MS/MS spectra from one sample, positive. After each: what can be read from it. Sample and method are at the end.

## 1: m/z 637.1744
61.0289 3 C2H5O2+
85.0286 4 C4H5O2+
230.0034 3
240.1195 3
307.0596 8
313.0692 7
325.0708 5 C18H13O6+
335.2400 4
335.2720 5
337.0696 57 C19H13O6+
355.0803 100 C19H15O7+
357.1182 3
379.0802 10 C21H15O7+
391.0785 4
421.0901 7
439.1021 13 C23H19O9+
457.1117 52 C23H21O10+
475.1217 46 C23H23O11+
-> Level 3: related to the [M+H]+ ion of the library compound, O=c1cc(-c2ccc(O)c(O)c2)oc2c(C3OC(CO)C(O)C(O)C3OC3OC(CO)C(O)C(O)C3O)c(O)cc(O)c12, with +C2H2 (+26.0157 Da). Formula C29H32O16, [M+H]+. The link is tentative. tR 3.9 min.

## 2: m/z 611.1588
85.0287 4 C4H5O2+
91.0393 3 C3H7O3+
287.0542 13 C15H11O6+
299.0543 7 C16H11O6+
311.0541 9 C17H11O6+
329.0646 49 C17H13O7+
353.0645 12 C19H13O7+
383.0751 6 C20H15O8+
395.0752 5
413.0856 17 C21H17O9+
431.0963 29 C21H19O10+
449.1068 100 C21H21O11+
-> C27H30O16, [M+H]+, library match (level 2). SMILES O=c1cc(-c2ccc(O)c(O)c2)oc2c(C3OC(CO)C(O)C(O)C3OC3OC(CO)C(O)C(O)C3O)c(O)cc(O)c12 No standard was run, so an isomer is possible. Compound class: Flavonoids. tR 3.9 min.

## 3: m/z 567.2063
137.0595 31 C8H9O2+
151.0384 10 C8H7O3+
167.0700 43 C9H11O3+
181.0493 49 C9H9O4+
187.0753 8 C12H11O2+
189.0905 19 C12H13O2+
203.0697 19 C12H11O3+
205.0854 7 C12H13O3+
221.0805 14 C12H13O4+
233.0804 74 C13H13O4+
251.0908 8 C13H15O5+
263.0906 35 C14H15O5+
337.1066 7
351.1227 7
357.1329 32 C20H21O6+
369.1331 20 C21H21O6+
387.1429 100 C21H23O7+
405.1540 10 C21H25O8+
-> Likely formula C27H34O13 ([M+H]+, ion C27H35O13+). Likely class: Lignan glycosides. (p = 0.98). tR 4.3 min.
Ranked candidates for C27H34O13 [M+H]+: Fraxiresinol 1-O-glucoside, COc1cc(C2OCC3(OC4OC(CO)C(O)C(O)C4O)C(c4cc(OC)c(O)c(OC)c4)OCC23)ccc1O 19%; COc1cc(CC2C(=O)OCC2C(O)c2cc(OC)c(OC3OC(CO)C(O)C(O)C3O)c(OC)c2)ccc1O 3%; something else 78%

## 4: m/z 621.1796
61.0290 3 C2H5O2+
85.0288 3 C4H5O2+
203.0519 2
232.0701 4
297.0748 10 C17H13O5+
309.0749 13 C18H13O5+
321.0746 4 C19H13O5+
339.0856 100 C19H15O6+
363.0854 22 C21H15O6+
375.0866 2
393.0946 7
405.0965 8
411.1403 4
423.1070 26 C23H19O8+
441.1169 52 C23H21O9+
459.1273 22 C23H23O10+
501.1372 2 C25H25O11+
-> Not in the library, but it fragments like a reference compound (O=c1c(-c2ccc(OC3OC(CO)C(O)C(O)C3O)cc2)coc2c(C3OC(CO)C(O)C(O)C3O)c(O)ccc12) offset by +42.0106 = +C2H2O. So [M+H]+ of C29H32O15. The formula is firmer than the structure. tR 4.5 min.

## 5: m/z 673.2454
205.0467 37 C9H10NaO4+
249.0721 4
250.0810 6 C11H15NaO5+•
263.0879 5 C12H16NaO5+
415.1353 11 C20H24NaO8+
429.1516 12 C21H26NaO8+
445.1461 5 C21H26NaO9+
447.1606 1
476.1642 5 C22H29NaO10+•
622.9370 2
625.2216 2
673.2447 100 precursor
-> Likely formula C32H42O14 ([M+Na]+, ion C32H42NaO14+). (p = 0.98). tR 4.6 min.
Ranked candidates for C32H42O14 [M+Na]+: COc1cc(C(O)C(CO)Oc2c(OC)cc(C(O)C(CO)Oc3c(OC)cc(CC(O)CO)cc3OC)cc2OC)ccc1O 34%; COc1cc(C(O)C(CO)Oc2c(OC)cc(C(O)C(CO)Oc3c(OC)cc(C(C)O)cc3OC)cc2OC)cc(OC)c1O (in silico) 5%; something else 61%

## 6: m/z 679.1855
325.0699 31 C18H13O6+
337.0699 14 C19H13O6+
349.0715 11 C20H13O6+
355.0812 24 C19H15O7+
361.0734 15
379.0806 55 C21H15O7+
391.0812 57 C22H15O7+
409.0912 79 C22H17O8+
427.1021 100 C22H19O9+
457.0893 10
475.0990 9
493.1096 12
523.1194 16
541.1304 33
595.1417 27
613.1551 10 C30H29O14+
625.1525 20
670.5309 8
-> Likely formula C31H34O17 ([M+H]+, ion C31H35O17+). Likely class: Flavonoids. (p = 0.99). tR 4.6 min.

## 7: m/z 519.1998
137.0594 100 C8H9O2+
161.0589 18 C10H9O2+
175.0748 14 C11H11O2+
187.0744 14
295.0966 8 C18H15O4+
299.0612 13
321.1118 13 C20H17O4+
323.1274 8 C20H19O4+
335.1270 24 C21H19O4+
347.1268 26 C22H19O4+
365.1371 36 C22H21O5+
377.1383 13 C23H21O5+
395.1484 24 C23H23O6+
430.1404 13 C26H22O6+•
448.1506 87 C26H24O7+•
449.1602 10 C26H25O7+
461.1613 10 C27H25O7+
501.1862 23
-> Composition C30H31O8+; not identified further. (p = 0.93). tR 4.6 min.

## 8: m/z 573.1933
78.8858 1
167.0706 2 C9H11O3+
185.0420 5 C6H10NaO5+
199.1727 1
246.1775 1
301.3580 1
333.0782 10 C11H18NaO10+
335.0941 4 C11H20NaO10+
354.1642 1
410.1335 4 C21H23NaO7+•
411.1433 3
573.1956 100 precursor
-> Likely formula C27H34O12 ([M+Na]+, ion C27H34NaO12+). (p = 0.97). tR 4.7 min.

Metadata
Organism: Celtis occidentalis
Mass spectrometer: Orbitrap Fusion
Study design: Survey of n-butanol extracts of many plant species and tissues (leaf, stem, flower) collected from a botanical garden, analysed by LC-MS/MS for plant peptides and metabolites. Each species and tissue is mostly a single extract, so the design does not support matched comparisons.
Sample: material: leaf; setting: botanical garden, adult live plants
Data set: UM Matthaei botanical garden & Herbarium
